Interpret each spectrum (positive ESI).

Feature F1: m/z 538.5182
**STRONG (> 10 %)** 264.2689 [C18H34N+], 265.2715, 282.2778
**WEAK (≤ 10 %)** 252.2686 [C17H34N+]
What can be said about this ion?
Head-group and chain ions give ceramide: Cer 18:1;O2/16:0, C34H67NO3, [M+H]+. Eluted at 749 s.

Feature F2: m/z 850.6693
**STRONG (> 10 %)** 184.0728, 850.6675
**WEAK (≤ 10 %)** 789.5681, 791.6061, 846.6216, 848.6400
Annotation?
ether phosphatidylcholine; PC O-42:5; C50H92NO7P; [M+H]+. Eluted at 643 s.

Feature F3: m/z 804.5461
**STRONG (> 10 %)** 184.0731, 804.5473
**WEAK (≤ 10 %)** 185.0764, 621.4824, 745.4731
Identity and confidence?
Lipid PC 38:7 (C46H78NO8P, [M+H]+); chains and positions are not fixed. Confidence 0.92. Eluted at 624 s.

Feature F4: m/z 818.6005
**STRONG (> 10 %)** 184.0725, 185.0786, 814.5584, 816.5961, 818.5940
**WEAK (≤ 10 %)** 86.1030, 162.9598, 305.1364, 376.2692, 479.2131, 488.3441, 513.4511, 673.4207, 755.5059, 758.5178, 758.5819 [C46H81NO5P+ (loss of C2H4O2)], 759.5956, 761.5461 [C45H78O7P+ (loss of C3H7N)], 768.6197, 814.6826, 815.5643, 815.6147
Which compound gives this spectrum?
[M+H]+ of PC O-40:7, C48H84NO7P (rule-based lipid annotation). Sum composition; the individual chains are not resolved. Eluted at 688 s.

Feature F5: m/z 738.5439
**STRONG (> 10 %)** 184.0744, 185.0739, 537.5169
**WEAK (≤ 10 %)** 125.0004 [C2H6O4P+], 145.9990, 146.9878, 164.0085, 279.1201, 361.2774, 599.5074, 668.5399 [C39H75NO5P+ (loss of C3H2O2)], 683.5176, 684.4857
What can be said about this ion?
ether phosphatidylcholine; PC O-34:5; C42H76NO7P; [M+H]+. Only the total of carbons and double bonds is known. Eluted at 738 s.

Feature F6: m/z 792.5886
**STRONG (> 10 %)** 184.0732, 185.0791, 788.6268, 792.5917 [precursor]
**WEAK (≤ 10 %)** 309.2960, 457.2265, 458.2306 [C22H37NO7P+], 459.2395, 526.3322 [C28H49NO6P+], 605.5512 [C39H73O4+], 606.5516, 653.5637 [C40H78O4P+], 655.5001, 709.4927, 729.4838, 731.5046, 747.5005, 753.4795, 782.5640, 790.5213, 790.6443
What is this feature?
[M+H]+ of PC O-38:6, C46H82NO7P (rule-based lipid annotation). Eluted at 707 s.

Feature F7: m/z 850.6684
**STRONG (> 10 %)** 184.0732, 721.4882, 780.5444, 850.6630 [precursor]
**WEAK (≤ 10 %)** 185.0728, 576.5096 [C33H71NO4P+], 722.4878, 781.5502, 789.5945, 791.5807, 846.6394, 847.6631
What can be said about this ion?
[M+H]+ of PC O-42:5, C50H92NO7P (rule-based lipid annotation). Sum composition; the individual chains are not resolved. Eluted at 652 s.

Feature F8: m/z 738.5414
**STRONG (> 10 %)** 184.0736, 185.0762, 599.5072, 735.5748
**WEAK (≤ 10 %)** 185.1342, 186.0771, 203.1759, 335.2690, 338.2796, 361.2758 [C23H37O3+], 433.3794 [C25H54O3P+], 485.2820, 537.4951, 538.5261, 600.5336 [C39H70NO3+], 603.5199, 625.5233, 681.4836 [C39H70O7P+ (loss of C3H7N)], 693.4759, 695.4924, 721.5756, 736.5057
Best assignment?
[M+H]+ of PC O-34:5, C42H76NO7P (rule-based lipid annotation). Eluted at 701 s.

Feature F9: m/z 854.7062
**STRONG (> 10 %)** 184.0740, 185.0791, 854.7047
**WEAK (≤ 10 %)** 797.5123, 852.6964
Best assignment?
No confident match or formula. Eluted at 660 s.

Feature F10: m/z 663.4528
**STRONG (> 10 %)** 383.1393 [C22H24O4P+], 495.2665 [C30H40O4P+], 496.2721, 551.3243, 552.3379 [C34H49O4P+•], 607.3923 [C38H56O4P+ (loss of C4H8)], 608.4009 [C38H57O4P+•], 663.4589 [precursor]
**WEAK (≤ 10 %)** 121.0619, 264.2618, 266.2330, 385.1802, 439.2094, 440.2164, 497.2669, 551.3898, 553.3341, 609.3924, 660.5435, 661.5334
Annotation?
[M+H]+ of Tris(2,4-di-tert-butylphenyl)phosphate (C42H63O4P); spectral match. CC(C)(C)c1ccc(OP(=O)(Oc2ccc(C(C)(C)C)cc2C(C)(C)C)Oc2ccc(C(C)(C)C)cc2C(C)(C)C)c(C(C)(C)C)c1 Isomers are not excluded. Eluted at 778 s.

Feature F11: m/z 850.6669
**STRONG (> 10 %)** 146.9849 [C4H4O4P+], 184.0736, 185.0787, 780.5422, 781.5551, 848.6594, 850.6588
**WEAK (≤ 10 %)** 86.0974 [C5H12N+], 184.9771, 268.0062, 305.9762, 503.3311, 597.4957, 721.4774, 732.5329, 791.6005, 847.6545
What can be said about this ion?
Lipid PC O-42:5 (C50H92NO7P, [M+H]+); chains and positions are not fixed. Confidence 1.00. Eluted at 646 s.

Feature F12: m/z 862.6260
**STRONG (> 10 %)** 184.0701, 264.2663, 282.2796 [C18H36NO+], 502.4954, 520.5088 [C34H66NO2+], 521.5089, 844.6124 [C46H86NO12+ (loss of H2O)]
**WEAK (≤ 10 %)** 256.2623, 265.2725, 503.5004, 522.5171, 538.5156, 845.6142, 846.6261
Best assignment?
Lipid Hex2Cer 34:1;O2 (C46H87NO13, [M+H]+), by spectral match. Sum composition; the individual chains are not resolved. (dihexosylceramide). Eluted at 630 s.

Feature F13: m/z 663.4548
**STRONG (> 10 %)** 439.2047 [C26H32O4P+], 495.2672 [C30H40O4P+], 496.2707, 551.3287 [C34H48O4P+], 552.3319, 607.3919 [C38H56O4P+ (loss of C4H8)], 608.3967, 663.4525 [precursor]
**WEAK (≤ 10 %)** 383.1420 [C22H24O4P+], 440.2068, 497.2686, 553.3328, 609.3928
Which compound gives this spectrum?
Neutral formula C42H63O4P ([M+H]+); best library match Tris(2,4-di-tert-butylphenyl)phosphate, SMILES CC(C)(C)c1ccc(OP(=O)(Oc2ccc(C(C)(C)C)cc2C(C)(C)C)Oc2ccc(C(C)(C)C)cc2C(C)(C)C)c(C(C)(C)C)c1. Isomers are not excluded. Class: Organic acids and derivatives > Organic phosphoric acids and derivatives. Eluted at 784 s.

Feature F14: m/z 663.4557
**STRONG (> 10 %)** 439.2075, 440.2112 [C26H33O4P+•], 495.2675 [C30H40O4P+], 496.2705, 551.3275 [C34H48O4P+], 552.3369 [C34H49O4P+•], 607.3939 [C38H56O4P+ (loss of C4H8)], 608.3943, 663.4543 [precursor]
**WEAK (≤ 10 %)** 609.3977
Identity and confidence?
Putatively Tris(2,4-di-tert-butylphenyl)phosphate (C42H63O4P, [M+H]+): CC(C)(C)c1ccc(OP(=O)(Oc2ccc(C(C)(C)C)cc2C(C)(C)C)Oc2ccc(C(C)(C)C)cc2C(C)(C)C)c(C(C)(C)C)c1 Regioisomers cannot be ruled out by MS2. (Organic acids and derivatives / Organic phosphoric acids and derivatives). Eluted at 780 s.

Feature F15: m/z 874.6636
**STRONG (> 10 %)** 184.0733, 184.1027
**WEAK (≤ 10 %)** 257.1755 [C14H25O4+], 317.2499, 667.6126, 804.5502, 813.6070, 815.6265, 817.6121 [C49H86O7P+ (loss of C3H7N)], 819.5959
What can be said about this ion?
Level 3: PC O-44:7 | C52H92NO7P | [M+H]+. Sum composition; the individual chains are not resolved. Eluted at 608 s.

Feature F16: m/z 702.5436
**STRONG (> 10 %)** 184.0735, 337.2702, 339.2892 [C21H39O3+]
**WEAK (≤ 10 %)** 279.2682 [C19H35O+], 338.2753, 340.2965, 364.2649 [C25H34NO+], 563.5334
Best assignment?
Composition C39H77NO7P+; not identified further. Class: Glycerophospholipids. Confidence 0.96. Eluted at 701 s.

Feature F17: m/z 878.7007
**STRONG (> 10 %)** 184.0740, 185.0768, 878.6963 [precursor]
**WEAK (≤ 10 %)** 538.5091, 556.5294 [C34H70NO4+], 693.6197, 817.6310, 875.6974, 876.6804
Best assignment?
Level 3: PC O-44:5 | C52H96NO7P | [M+H]+. Eluted at 608 s.

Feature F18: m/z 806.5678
**STRONG (> 10 %)** 146.9834 [C4H4O4P+], 184.0744, 601.5156, 623.5024, 624.5049, 625.5144, 747.4930 [C43H72O8P+ (loss of C3H9N)], 748.4966, 806.5675 [precursor]
**WEAK (≤ 10 %)** 147.9856, 164.9927, 265.2556, 602.5226, 627.5312, 749.5059
Which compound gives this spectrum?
Likely formula C46H80NO8P ([M+H]+, ion C46H81NO8P+). Class: Glycerophospholipids. Confidence 0.91. Eluted at 670 s.

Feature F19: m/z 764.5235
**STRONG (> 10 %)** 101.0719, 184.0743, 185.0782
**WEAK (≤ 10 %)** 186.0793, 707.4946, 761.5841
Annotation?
Composition C43H75NO8P+; not identified further. Class: Glycerophospholipids. Confidence 0.91. Eluted at 778 s.

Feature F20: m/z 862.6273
**STRONG (> 10 %)** 264.2699 [C18H34N+], 265.2710, 282.2766, 502.5009 [C34H64NO+], 520.5098 [C34H66NO2+], 521.5126, 844.6149 [C46H86NO12+ (loss of H2O)]
**WEAK (≤ 10 %)** 252.2692 [C17H34N+], 490.4935, 503.5022, 522.5192, 845.6183, 846.6241
Identity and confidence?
[M+H]+ of Hex2Cer 18:1;O2/16:0, C46H87NO13; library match, given at the level the spectrum supports. Eluted at 631 s.

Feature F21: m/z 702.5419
**STRONG (> 10 %)** 184.0742, 337.2766 [C24H35N+•], 339.2889 [C21H39O3+], 340.2905
**WEAK (≤ 10 %)** 93.0708 [C7H9+], 147.9834, 155.0138, 184.1360, 279.2672 [C19H35O+], 313.2719, 364.2634 [C25H34NO+], 517.4179, 563.5443
Which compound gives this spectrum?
Composition C39H77NO7P+; not identified further. Class: Glycerophospholipids. Confidence 0.96. Eluted at 764 s.

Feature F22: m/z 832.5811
**STRONG (> 10 %)** 146.9836 [C4H4O4P+], 184.0737
**WEAK (≤ 10 %)** 98.9876, 145.0982, 147.0520, 161.1026, 185.0786, 192.1145, 342.3151 [C24H40N+], 361.2770, 457.2924 [C21H46O8P+], 631.5520, 647.5064, 649.5126, 652.5884 [C40H78NO5+], 691.5903, 771.4889, 774.5800 [C46H81NO6P+ (loss of C2H2O2)], 776.5867, 811.5998, 828.6709, 830.5789
Best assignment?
Lipid PC 40:7 (C48H82NO8P, [M+H]+); chains and positions are not fixed. Confidence 0.91. Eluted at 653 s.

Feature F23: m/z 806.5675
**STRONG (> 10 %)** 146.9819, 184.0744, 601.5201 [C39H69O4+], 623.5004 [C34H72O7P+], 624.4999, 625.5117, 627.5349 [C41H71O4+], 747.4929, 748.5043 [C43H73O8P+•], 749.5021 [C42H72NO8P+•], 806.5668
**WEAK (≤ 10 %)** 86.0979, 147.0085, 164.9954 [C4H6O5P+], 185.0775, 602.5255, 603.5266, 751.5196
What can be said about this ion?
Likely formula C46H80NO8P ([M+H]+, ion C46H81NO8P+). Class: Glycerophospholipids. Confidence 0.91. Eluted at 669 s.

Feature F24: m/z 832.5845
**STRONG (> 10 %)** 184.0750, 647.4882, 649.5165, 773.5079, 830.5839, 832.5952 [precursor]
**WEAK (≤ 10 %)** 119.0821, 185.0851, 362.2823 [C19H41NO3P+], 626.5278 [C37H73NO4P+], 650.6005, 651.5373 [C43H71O4+], 654.2529, 654.5579 [C39H77NO4P+], 766.5717 [C44H81NO7P+ (loss of C4H2O)], 774.5266, 774.5751, 775.5398
Identity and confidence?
Likely formula C48H82NO8P ([M+H]+, ion C48H83NO8P+). Class: Glycerophospholipids. Confidence 0.98. Eluted at 661 s.

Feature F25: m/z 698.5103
**STRONG (> 10 %)** 184.0733, 337.2729 [C21H37O3+], 338.2768, 339.2887 [C21H39O3+], 364.2604 [C18H39NO4P+]
**WEAK (≤ 10 %)** 81.0752, 86.0977, 93.0743, 135.1187, 279.2679 [C19H35O+], 280.2699, 438.2968 [C21H45NO6P+]
What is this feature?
Best ion formula, uncertain: C39H73NO7P+. Class: Glycerophospholipids. Confidence 0.75. Eluted at 642 s.

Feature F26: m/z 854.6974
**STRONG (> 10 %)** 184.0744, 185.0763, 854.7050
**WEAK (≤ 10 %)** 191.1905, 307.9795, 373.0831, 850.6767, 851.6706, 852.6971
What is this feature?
ether phosphatidylcholine; PC O-42:3; C50H96NO7P; [M+H]+. Only the total of carbons and double bonds is known. Eluted at 658 s.

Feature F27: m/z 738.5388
**STRONG (> 10 %)** 184.0737, 185.0762, 599.5066 [C39H67O4+]
**WEAK (≤ 10 %)** 86.0944, 91.0524, 105.0702 [C8H9+], 126.0105, 161.0938, 203.1790 [C15H23+], 240.1572, 265.1415, 278.3058, 313.2753 [C19H37O3+], 378.2632 [C22H36NO4+], 682.5000, 683.4847, 697.4674, 698.5245
Annotation?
Lipid: PC O-34:5 (C42H76NO7P, [M+H]+). Eluted at 709 s.

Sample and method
Source: Homo sapiens
Instrument: maXis
Material: sputum
Clinical group: cystic fibrosis
Method: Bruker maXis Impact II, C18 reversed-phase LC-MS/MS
Extract: ethyl acetate and methanol
Dataset: Longitudinal CF Sputum Samples
Keywords: Cystic Fibrosis
